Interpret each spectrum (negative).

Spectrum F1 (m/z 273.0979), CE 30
strong (>30%): 213.0766 [C10H13O5-] 59.0139 [C2H3O2-] 273.0985 [C12H17O7- precursor] 87.0090 [C3H3O3-]
medium (5-30%): 169.0865 [C9H13O3-] 113.0603 [C6H9O2-] 54.9832 236.1808 262.9901
Best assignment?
The ion is C12H17O7-. Eluted at 5.1 min.

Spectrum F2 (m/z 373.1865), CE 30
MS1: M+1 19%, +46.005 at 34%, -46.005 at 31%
strong (>30%): 59.0139 [C2H3O2-] 143.0702 87.0086 [C3H3O3-]
medium (5-30%): 103.0994 68.0036
Which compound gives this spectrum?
The ion is C18H29O8-. Eluted at 5.1 min.

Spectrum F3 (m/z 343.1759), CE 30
strong (>30%): 59.0139 [C2H3O2-] 87.0088 [C3H3O3-] 140.1127
medium (5-30%): 97.0663 [C6H9O-]
Annotation?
The ion is C17H27O7-. Eluted at 5.1 min.

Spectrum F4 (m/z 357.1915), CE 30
strong (>30%): 59.0140 [C2H3O2-] 143.0717 [C7H11O3-] 87.0086 [C3H3O3-] 335.7085 82.1050
Annotation?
The ion is C18H29O7-. Eluted at 5.1 min.

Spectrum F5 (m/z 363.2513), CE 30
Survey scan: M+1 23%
strong (>30%): 281.2486 [C18H33O2-]
medium (5-30%): 59.0138 [C2H3O2-] 363.2518 [C20H36NaO4- precursor]
weak (<5%): 99.0454 153.9961
Annotation?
The ion is C20H36NaO4-. Another ion of the same compound would help confirm this. Eluted at 5.1 min.

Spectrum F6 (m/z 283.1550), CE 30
strong (>30%): 83.0501 [C5H7O-] 239.1653 [C14H23O3-] 59.0138 [C2H3O2-] 99.0455 [C5H7O2-] 283.1577 [C15H23O5- precursor] 57.0346 [C3H5O-] 71.9699 81.0341 [C5H5O-] 68.9393
Best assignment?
The ion is C15H23O5-. Eluted at 5.1 min.

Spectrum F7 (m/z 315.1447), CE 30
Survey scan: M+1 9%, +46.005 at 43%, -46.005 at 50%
strong (>30%): 59.0139 [C2H3O2-] 87.0089 [C3H3O3-] 315.1444 [C15H23O7- precursor]
medium (5-30%): 255.2332 133.9670 83.9289 160.9240
What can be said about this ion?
The ion is C15H23O7-. Another ion of the same compound would help confirm this. Eluted at 5.1 min.

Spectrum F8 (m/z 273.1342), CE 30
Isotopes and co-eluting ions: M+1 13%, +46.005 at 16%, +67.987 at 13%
strong (>30%): 273.1353 [C13H21O6- precursor] 213.0767 [C10H13O5-] 59.0138 [C2H3O2-] 87.0086 [C3H3O3-]
medium (5-30%): 169.0871 [C9H13O3-] 57.0346 [C3H5O-] 113.0606 [C6H9O2-] 143.0716 [C7H11O3-] 99.0451 [C5H7O2-] 87.0450 [C4H7O2-] 97.0657 [C6H9O-] 127.0402 [C6H7O3-] 125.0968 [C8H13O-] 125.0606 [C7H9O2-] 73.0295 [C3H5O2-] 255.1247 [C13H19O5-] 101.0243 [C4H5O3-] 139.0766 [C8H11O2-] 231.0868 [C10H15O6-] 185.0824 [C9H13O4-] 129.0553 [C6H9O3-]
weak (<5%): 213.1503 203.9736 111.0817 [C7H11O-] 85.0297 [C4H5O2-] 155.0717 [C8H11O3-] 109.0661 [C7H9O-] 255.1969
What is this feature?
The ion is C13H21O6-. Eluted at 5.1 min.

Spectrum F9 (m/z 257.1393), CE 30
strong (>30%): 257.1400 [C13H21O5- precursor] 87.0088 [C3H3O3-] 153.0924 [C9H13O2-] 59.0139 [C2H3O2-] 57.0346 [C3H5O-] 155.0721 [C8H11O3-]
Which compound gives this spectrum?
The ion is C13H21O5-. Eluted at 5.1 min.

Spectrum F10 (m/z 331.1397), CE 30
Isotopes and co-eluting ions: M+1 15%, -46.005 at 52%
strong (>30%): 59.0138 [C2H3O2-]
medium (5-30%): 87.0091 [C3H3O3-] 271.1191 [C13H19O6-] 171.0497 265.2058 93.9537
What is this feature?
The ion is C15H23O8-. Eluted at 5.1 min.

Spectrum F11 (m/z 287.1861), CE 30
strong (>30%): 59.0139 [C2H3O2-]
medium (5-30%): 227.9737 203.9739 87.0088 [C3H3O3-]
weak (<5%): 104.9782 224.7973 167.0728 61.9651
What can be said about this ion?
The ion is C15H27O5-. Another ion of the same compound would help confirm this. Eluted at 5.0 min.

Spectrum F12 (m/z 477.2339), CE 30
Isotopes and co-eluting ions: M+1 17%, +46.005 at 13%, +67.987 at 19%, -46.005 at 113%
strong (>30%): 59.0138 [C2H3O2-] 57.0347 [C3H5O-]
medium (5-30%): 113.0606 [C6H9O2-] 73.0295 [C3H5O2-] 97.0659 [C6H9O-]
Annotation?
Tentative composition C22H37O11-. Eluted at 5.1 min.

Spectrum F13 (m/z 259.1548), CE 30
strong (>30%): 87.0085 [C3H3O3-] 59.0139 [C2H3O2-]
medium (5-30%): 259.1531 [C13H23O5- precursor] 99.0456 [C5H7O2-] 79.1112
Best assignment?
The ion is C13H23O5-. Eluted at 5.1 min.

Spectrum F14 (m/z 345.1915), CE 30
strong (>30%): 59.0139 [C2H3O2-]
medium (5-30%): 113.0615 [C6H9O2-] 97.0661 [C6H9O-] 87.0088 [C3H3O3-] 143.0715 [C7H11O3-] 205.1255 249.9969 62.0061
What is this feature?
The ion is C17H29O7-. Eluted at 5.1 min.

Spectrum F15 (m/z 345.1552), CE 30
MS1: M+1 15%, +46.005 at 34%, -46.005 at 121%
strong (>30%): 59.0139 [C2H3O2-]
medium (5-30%): 345.1555 [C16H25O8- precursor] 87.0090 [C3H3O3-] 113.0606 [C6H9O2-] 99.0448 [C5H7O2-]
What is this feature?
The ion is C16H25O8-. Eluted at 5.1 min.

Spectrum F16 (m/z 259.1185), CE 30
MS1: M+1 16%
strong (>30%): 259.1193 [C12H19O6- precursor] 87.0087 [C3H3O3-] 59.0138 [C2H3O2-]
medium (5-30%): 111.0814 [C7H11O-] 143.0721 [C7H11O3-] 57.0343 [C3H5O-] 73.0297 [C3H5O2-] 52.9463 167.9648
Best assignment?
The ion is C12H19O6-. Eluted at 5.1 min.

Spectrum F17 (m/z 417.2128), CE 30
strong (>30%): 59.0138 [C2H3O2-]
medium (5-30%): 87.0083 [C3H3O3-] 113.0608 [C6H9O2-] 349.3772 388.9653 240.2734 394.0094
Best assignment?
The ion is C20H33O9-. Eluted at 5.1 min.

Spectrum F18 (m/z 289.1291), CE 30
strong (>30%): 59.0139 [C2H3O2-]
medium (5-30%): 113.0604 [C6H9O2-] 99.0451 [C5H7O2-] 77.9697
Best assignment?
The ion is C13H21O7-. Eluted at 5.1 min.

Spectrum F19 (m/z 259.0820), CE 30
strong (>30%): 87.0085 [C3H3O3-] 59.0138 [C2H3O2-] 259.0858 99.0452 [C5H7O2-] 73.0294 [C3H5O2-]
medium (5-30%): 126.1686 75.8739 62.9461
Annotation?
The ion is C11H15O7-. Eluted at 5.1 min.

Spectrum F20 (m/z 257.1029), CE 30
strong (>30%): 257.1033 [C12H17O6- precursor] 59.0139 [C2H3O2-] 57.0346 [C3H5O-] 137.0602 [C8H9O2-] 97.0657 [C6H9O-] 87.0089 [C3H3O3-] 128.9762 153.0919 [C9H13O2-] 94.1266
Best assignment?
The ion is C12H17O6-. Eluted at 5.1 min.

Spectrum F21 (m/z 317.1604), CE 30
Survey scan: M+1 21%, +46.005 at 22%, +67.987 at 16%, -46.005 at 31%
strong (>30%): 59.0138 [C2H3O2-] 99.0450 [C5H7O2-] 87.0086 [C3H3O3-] 317.1605 [C15H25O7- precursor]
medium (5-30%): 57.0346 [C3H5O-] 113.0607 [C6H9O2-] 143.0713 [C7H11O3-] 257.1403 [C13H21O5-] 95.0501 [C6H7O-] 234.9761 97.0656 [C6H9O-] 235.9741 73.0294 [C3H5O2-] 87.0451 [C4H7O2-] 257.1035 [C12H17O6-] 127.0399 [C6H7O3-] 145.0508 [C6H9O4-] 129.0557 [C6H9O3-] 127.0765 [C7H11O2-] 259.1195 [C12H19O6-] 141.0170 101.0244 [C4H5O3-]
weak (<5%): 85.0296 [C4H5O2-] 111.0452 155.0718 125.0612 299.1502
Annotation?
Tentative composition C15H25O7-. Eluted at 5.1 min.

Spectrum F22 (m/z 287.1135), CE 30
strong (>30%): 59.0138 [C2H3O2-]
medium (5-30%): 287.1120 [C13H19O7- precursor] 99.0448 [C5H7O2-] 73.0295 [C3H5O2-] 185.9637 95.8957
What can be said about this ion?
The ion is C13H19O7-. Eluted at 5.1 min.

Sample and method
Mass spectrometer: Thermo Orbitrap ID-X Tribrid
Run type: pooled QC
Method: negative mode lipidomics, C18
This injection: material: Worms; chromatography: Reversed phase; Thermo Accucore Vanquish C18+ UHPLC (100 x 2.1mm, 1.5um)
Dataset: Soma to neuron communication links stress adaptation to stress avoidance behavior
